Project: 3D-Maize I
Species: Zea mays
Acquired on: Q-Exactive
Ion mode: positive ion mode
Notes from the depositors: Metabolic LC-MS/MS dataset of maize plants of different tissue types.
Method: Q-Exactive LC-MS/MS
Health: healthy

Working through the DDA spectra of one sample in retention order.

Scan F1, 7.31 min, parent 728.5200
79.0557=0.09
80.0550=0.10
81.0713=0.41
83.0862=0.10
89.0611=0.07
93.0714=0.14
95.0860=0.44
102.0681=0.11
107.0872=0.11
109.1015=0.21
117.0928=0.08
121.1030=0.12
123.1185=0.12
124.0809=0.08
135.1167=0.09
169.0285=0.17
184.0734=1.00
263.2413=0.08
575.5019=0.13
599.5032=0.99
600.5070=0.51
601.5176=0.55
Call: Ion formula probably C40H75NO8P+. Estimated probability 0.79.
Peak assignments: 83.0862: C6H11+ | 95.0860: C7H11+ | 109.1015: C8H13+ | 135.1167: C10H15+ | 184.0734: C5H15NO4P+ | 575.5019: C37H67O4+ | 599.5032: C39H67O4+ | 601.5176: C39H69O4+

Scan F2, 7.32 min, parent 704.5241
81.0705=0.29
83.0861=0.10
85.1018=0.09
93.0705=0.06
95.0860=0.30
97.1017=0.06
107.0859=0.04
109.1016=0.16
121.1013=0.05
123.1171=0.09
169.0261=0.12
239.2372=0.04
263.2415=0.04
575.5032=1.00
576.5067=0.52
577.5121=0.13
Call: Ion formula C38H75NO8P+; adduct and structure open. Estimated probability 0.97.
Peak assignments: 81.0705: C6H9+ | 83.0861: C6H11+ | 85.1018: C6H13+ | 93.0705: C7H9+ | 95.0860: C7H11+ | 97.1017: C7H13+ | 107.0859: C8H11+ | 109.1016: C8H13+ | 121.1013: C9H13+ | 123.1171: C9H15+ | 169.0261: C4H10O5P+ | 239.2372: C16H31O+ | 575.5032: C37H67O4+

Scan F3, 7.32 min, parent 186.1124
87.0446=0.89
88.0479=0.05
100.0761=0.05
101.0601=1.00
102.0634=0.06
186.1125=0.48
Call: Ion formula C9H16NO3+; adduct and structure open. Estimated probability 0.99.
Peak assignments: 87.0446: C4H7O2+ (C5H9NO lost) | 100.0761: C5H10NO+ (C4H6O2 lost) | 101.0601: C5H9O2+ (C4H7NO lost) | 186.1125: C9H16NO3+ precursor

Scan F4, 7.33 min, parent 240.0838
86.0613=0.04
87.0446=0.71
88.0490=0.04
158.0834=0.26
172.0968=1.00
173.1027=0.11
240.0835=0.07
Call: Likely formula C9H15NO5 ([M+Na]+, ion C9H15NNaO5+). This ion alone may not settle the call. Estimated probability 0.91.
Peak assignments: 87.0446: C4H7O2+ | 172.0968: C8H14NO3+ (CHNaO2 lost) | 240.0835: C9H15NNaO5+ precursor

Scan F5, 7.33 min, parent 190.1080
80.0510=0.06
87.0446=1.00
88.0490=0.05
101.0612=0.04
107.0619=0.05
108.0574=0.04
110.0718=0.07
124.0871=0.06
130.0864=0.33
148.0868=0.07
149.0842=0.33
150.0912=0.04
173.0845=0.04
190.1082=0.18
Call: Ion formula C8H16NO4+; adduct and structure open. Estimated probability 0.91.
Peak assignments: 87.0446: C4H7O2+ | 130.0864: C6H12NO2+ (C2H4O2 lost) | 190.1082: C8H16NO4+ precursor

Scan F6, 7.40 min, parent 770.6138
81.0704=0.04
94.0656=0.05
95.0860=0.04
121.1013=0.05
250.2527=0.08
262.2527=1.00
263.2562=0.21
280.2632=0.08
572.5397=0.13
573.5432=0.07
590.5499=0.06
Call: Likely formula C44H83NO9 ([M+H]+, ion C44H84NO9+). Estimated probability 0.98.
Peak assignments: 81.0704: C6H9+ | 94.0656: C6H8N+ | 95.0860: C7H11+ | 121.1013: C9H13+ | 250.2527: C17H32N+ | 262.2527: C18H32N+ | 280.2632: C18H34NO+ | 572.5397: C38H70NO2+ | 573.5432: C42H69+ | 590.5499: C38H72NO3+

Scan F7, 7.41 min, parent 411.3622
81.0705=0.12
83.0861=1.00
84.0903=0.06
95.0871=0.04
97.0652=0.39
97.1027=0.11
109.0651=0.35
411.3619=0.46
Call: Likely formula C29H46O ([M+H]+, ion C29H47O+). Likely class: Steroids and steroid derivatives. Estimated probability 0.99.
Candidates for C29H46O [M+H]+, with the chance of each: 0.49 Stigmasta-4,22-dien-3-one, CCC(C=CC(C)C1CCC2C3CCC4=CC(=O)CCC4(C)C3CCC12C)C(C)C | 0.04 C=C(C)C(C)(C)CCC(C)C1CCC2C3CCC4=CC(=O)CCC4(C)C3CCC12C | 0.04 CCC(=CCC(C)C)C(C)C1CCC2C3CCC4=CC(=O)CCC4(C)C3CCC12C | 0.43 something else
Peak assignments: 81.0705: C6H9+ | 83.0861: C6H11+ | 97.0652: C6H9O+ | 109.0651: C7H9O+ | 411.3619: C29H47O+ precursor

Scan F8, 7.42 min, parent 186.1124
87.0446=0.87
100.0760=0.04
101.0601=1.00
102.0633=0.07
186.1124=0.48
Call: Ion formula C9H16NO3+; adduct and structure open. Estimated probability 0.99.
Peak assignments: 87.0446: C4H7O2+ (C5H9NO lost) | 100.0760: C5H10NO+ (C4H6O2 lost) | 101.0601: C5H9O2+ (C4H7NO lost) | 186.1124: C9H16NO3+ precursor

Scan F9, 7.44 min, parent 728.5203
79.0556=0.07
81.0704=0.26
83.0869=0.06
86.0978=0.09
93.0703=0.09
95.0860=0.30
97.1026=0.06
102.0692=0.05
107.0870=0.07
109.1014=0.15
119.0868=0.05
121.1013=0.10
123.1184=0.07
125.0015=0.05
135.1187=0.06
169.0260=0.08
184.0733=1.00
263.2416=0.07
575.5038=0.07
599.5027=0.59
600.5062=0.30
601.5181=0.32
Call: Ion formula probably C40H75NO8P+. Estimated probability 0.79.
Peak assignments: 81.0704: C6H9+ | 93.0703: C7H9+ | 95.0860: C7H11+ | 109.1014: C8H13+ | 121.1013: C9H13+ | 169.0260: C4H10O5P+ | 184.0733: C5H15NO4P+ | 575.5038: C37H67O4+ | 599.5027: C39H67O4+ | 601.5181: C39H69O4+

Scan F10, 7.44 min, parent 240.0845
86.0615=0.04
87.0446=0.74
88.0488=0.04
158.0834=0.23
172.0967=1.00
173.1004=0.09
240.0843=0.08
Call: Likely formula C9H15NO5 ([M+Na]+, ion C9H15NNaO5+). Likely class: Carboxylic acids and derivatives. This ion alone may not settle the call. Estimated probability 0.92.
Peak assignments: 87.0446: C4H7O2+ | 172.0967: C8H14NO3+ (CHNaO2 lost) | 240.0843: C9H15NNaO5+ precursor

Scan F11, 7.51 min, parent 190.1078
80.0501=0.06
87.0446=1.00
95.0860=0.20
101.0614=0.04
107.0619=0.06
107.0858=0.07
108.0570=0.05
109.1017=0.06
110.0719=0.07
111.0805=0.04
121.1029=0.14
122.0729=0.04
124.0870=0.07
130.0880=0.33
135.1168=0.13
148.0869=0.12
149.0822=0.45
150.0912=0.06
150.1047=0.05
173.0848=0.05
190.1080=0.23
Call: Ion formula C8H16NO4+; adduct and structure open. Estimated probability 0.91.
Peak assignments: 80.0501: C5H6N+ | 87.0446: C4H7O2+ | 95.0860: C7H11+ (CH5NO4 lost) | 111.0805: C7H11O+ (CH5NO3 lost) | 190.1080: C8H16NO4+ precursor

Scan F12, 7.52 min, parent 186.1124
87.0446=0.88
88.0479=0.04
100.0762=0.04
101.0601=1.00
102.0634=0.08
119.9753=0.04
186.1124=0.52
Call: Ion formula C9H16NO3+; adduct and structure open. Estimated probability 0.99.
Peak assignments: 87.0446: C4H7O2+ (C5H9NO lost) | 100.0762: C5H10NO+ (C4H6O2 lost) | 101.0601: C5H9O2+ (C4H7NO lost) | 186.1124: C9H16NO3+ precursor

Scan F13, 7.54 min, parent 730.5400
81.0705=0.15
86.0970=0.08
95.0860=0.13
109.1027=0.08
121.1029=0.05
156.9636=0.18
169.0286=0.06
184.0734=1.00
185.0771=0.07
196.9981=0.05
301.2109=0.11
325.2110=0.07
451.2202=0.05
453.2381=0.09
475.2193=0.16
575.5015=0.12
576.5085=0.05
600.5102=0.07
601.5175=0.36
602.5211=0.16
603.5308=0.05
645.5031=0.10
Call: Level 3: PC 32:2 | C40H76NO8P | [M+H]+.
Peak assignments: 81.0705: C6H9+ | 86.0970: C5H12N+ | 95.0860: C7H11+ | 184.0734: C5H15NO4P+ | 600.5102: C35H71NO4P+ | 601.5175: C39H69O4+

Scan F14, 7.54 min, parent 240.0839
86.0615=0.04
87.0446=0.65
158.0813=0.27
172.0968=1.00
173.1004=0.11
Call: Likely formula C9H15NO5 ([M+Na]+, ion C9H15NNaO5+). This ion alone may not settle the call. Estimated probability 0.91.
Peak assignments: 87.0446: C4H7O2+ | 158.0813: C7H12NO3+ (C2H3NaO2 lost) | 172.0968: C8H14NO3+ (CHNaO2 lost)

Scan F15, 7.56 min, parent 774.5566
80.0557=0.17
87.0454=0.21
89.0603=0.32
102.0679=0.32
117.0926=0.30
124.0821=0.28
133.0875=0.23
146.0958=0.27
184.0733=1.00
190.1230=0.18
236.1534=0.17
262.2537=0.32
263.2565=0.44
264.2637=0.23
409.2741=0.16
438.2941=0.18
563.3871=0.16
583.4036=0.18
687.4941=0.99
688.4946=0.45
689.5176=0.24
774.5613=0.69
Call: No annotation.

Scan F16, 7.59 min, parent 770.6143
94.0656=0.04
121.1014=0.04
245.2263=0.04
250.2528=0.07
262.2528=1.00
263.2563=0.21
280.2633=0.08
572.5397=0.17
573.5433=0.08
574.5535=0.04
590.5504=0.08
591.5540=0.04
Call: Likely formula C44H83NO9 ([M+H]+, ion C44H84NO9+). Likely class: Sphingolipids. Estimated probability 0.98.
Peak assignments: 94.0656: C6H8N+ | 121.1014: C9H13+ | 245.2263: C18H29+ | 250.2528: C17H32N+ | 262.2528: C18H32N+ | 280.2633: C18H34NO+ | 572.5397: C38H70NO2+ | 590.5504: C38H72NO3+ | 591.5540: C42H71O+

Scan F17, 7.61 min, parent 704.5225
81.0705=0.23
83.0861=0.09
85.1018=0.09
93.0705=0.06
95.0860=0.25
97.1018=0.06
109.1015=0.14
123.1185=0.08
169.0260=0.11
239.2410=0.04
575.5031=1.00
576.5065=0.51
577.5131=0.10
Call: Ion formula C38H75NO8P+; adduct and structure open. Estimated probability 0.97.
Peak assignments: 81.0705: C6H9+ | 83.0861: C6H11+ | 85.1018: C6H13+ | 93.0705: C7H9+ | 95.0860: C7H11+ | 97.1018: C7H13+ | 109.1015: C8H13+ | 169.0260: C4H10O5P+ | 575.5031: C37H67O4+

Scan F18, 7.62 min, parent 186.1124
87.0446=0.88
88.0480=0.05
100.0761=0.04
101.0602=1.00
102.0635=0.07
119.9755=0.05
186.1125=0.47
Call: Ion formula C9H16NO3+; adduct and structure open. Estimated probability 0.99.
Peak assignments: 87.0446: C4H7O2+ (C5H9NO lost) | 100.0761: C5H10NO+ (C4H6O2 lost) | 101.0602: C5H9O2+ (C4H7NO lost) | 186.1125: C9H16NO3+ precursor

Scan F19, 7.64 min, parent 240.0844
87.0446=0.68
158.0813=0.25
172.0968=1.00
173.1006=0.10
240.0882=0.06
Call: Likely formula C9H15NO5 ([M+Na]+, ion C9H15NNaO5+). This ion alone may not settle the call. Estimated probability 0.92.
Peak assignments: 87.0446: C4H7O2+ | 158.0813: C7H12NO3+ (C2H3NaO2 lost) | 172.0968: C8H14NO3+ (CHNaO2 lost)

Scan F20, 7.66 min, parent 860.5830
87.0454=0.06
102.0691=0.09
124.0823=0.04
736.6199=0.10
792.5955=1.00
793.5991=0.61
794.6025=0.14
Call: No annotation.

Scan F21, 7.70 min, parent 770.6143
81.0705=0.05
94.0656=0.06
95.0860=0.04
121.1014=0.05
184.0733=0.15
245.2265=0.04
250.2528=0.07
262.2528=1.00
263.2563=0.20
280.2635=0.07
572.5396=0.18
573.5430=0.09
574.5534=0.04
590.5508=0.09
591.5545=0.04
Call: Likely formula C44H83NO9 ([M+H]+, ion C44H84NO9+). Likely class: Sphingolipids. Estimated probability 0.97.
Peak assignments: 81.0705: C6H9+ | 94.0656: C6H8N+ | 95.0860: C7H11+ | 121.1014: C9H13+ | 184.0733: C9H12O4+• | 245.2265: C18H29+ | 250.2528: C17H32N+ | 262.2528: C18H32N+ | 280.2635: C18H34NO+ | 572.5396: C38H70NO2+ | 590.5508: C38H72NO3+

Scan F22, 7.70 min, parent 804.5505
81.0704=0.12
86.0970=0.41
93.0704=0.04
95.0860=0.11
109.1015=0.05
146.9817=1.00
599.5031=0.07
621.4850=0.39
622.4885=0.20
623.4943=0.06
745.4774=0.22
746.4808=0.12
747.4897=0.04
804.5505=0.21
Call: Ion formula C44H80NNaO8P+; adduct and structure open. Estimated probability 1.00.
Peak assignments: 81.0704: C6H9+ | 86.0970: C5H12N+ | 93.0704: C7H9+ | 95.0860: C7H11+ | 109.1015: C8H13+ | 146.9817: C2H5NaO4P+ | 745.4774: C41H71NaO8P+ (C3H9N lost) | 804.5505: C44H80NNaO8P+ precursor

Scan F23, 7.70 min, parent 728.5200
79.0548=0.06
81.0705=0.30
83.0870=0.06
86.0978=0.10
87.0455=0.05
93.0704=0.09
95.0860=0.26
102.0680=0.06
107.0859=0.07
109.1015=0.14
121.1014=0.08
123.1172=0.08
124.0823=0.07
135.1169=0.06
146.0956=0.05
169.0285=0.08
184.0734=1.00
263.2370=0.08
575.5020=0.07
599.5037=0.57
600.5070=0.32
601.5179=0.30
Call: Ion formula probably C40H75NO8P+. Estimated probability 0.79.
Peak assignments: 79.0548: C6H7+ | 81.0705: C6H9+ | 93.0704: C7H9+ | 95.0860: C7H11+ | 107.0859: C8H11+ | 109.1015: C8H13+ | 121.1014: C9H13+ | 123.1172: C9H15+ | 135.1169: C10H15+ | 184.0734: C5H15NO4P+ | 263.2370: C18H31O+ | 575.5020: C37H67O4+ | 599.5037: C39H67O4+ | 601.5179: C39H69O4+

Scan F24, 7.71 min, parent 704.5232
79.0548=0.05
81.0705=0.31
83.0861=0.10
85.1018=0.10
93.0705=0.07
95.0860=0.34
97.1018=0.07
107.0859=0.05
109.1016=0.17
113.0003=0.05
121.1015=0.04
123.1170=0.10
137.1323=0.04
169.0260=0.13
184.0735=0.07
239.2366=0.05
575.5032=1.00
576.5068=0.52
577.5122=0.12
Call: Ion formula C38H75NO8P+; adduct and structure open. Likely class: Glycerophospholipids. Estimated probability 0.97.
Peak assignments: 79.0548: C6H7+ | 81.0705: C6H9+ | 83.0861: C6H11+ | 85.1018: C6H13+ | 93.0705: C7H9+ | 95.0860: C7H11+ | 97.1018: C7H13+ | 107.0859: C8H11+ | 109.1016: C8H13+ | 113.0003: CH6O4P+ | 121.1015: C9H13+ | 123.1170: C9H15+ | 137.1323: C10H17+ | 169.0260: C4H10O5P+ | 184.0735: C5H15NO4P+ | 239.2366: C16H31O+ | 575.5032: C37H67O4+

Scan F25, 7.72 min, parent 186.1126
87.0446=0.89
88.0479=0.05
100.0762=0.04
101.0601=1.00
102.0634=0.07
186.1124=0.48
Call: Ion formula C9H16NO3+; adduct and structure open. Estimated probability 0.99.
Peak assignments: 87.0446: C4H7O2+ (C5H9NO lost) | 100.0762: C5H10NO+ (C4H6O2 lost) | 101.0601: C5H9O2+ (C4H7NO lost) | 186.1124: C9H16NO3+ precursor
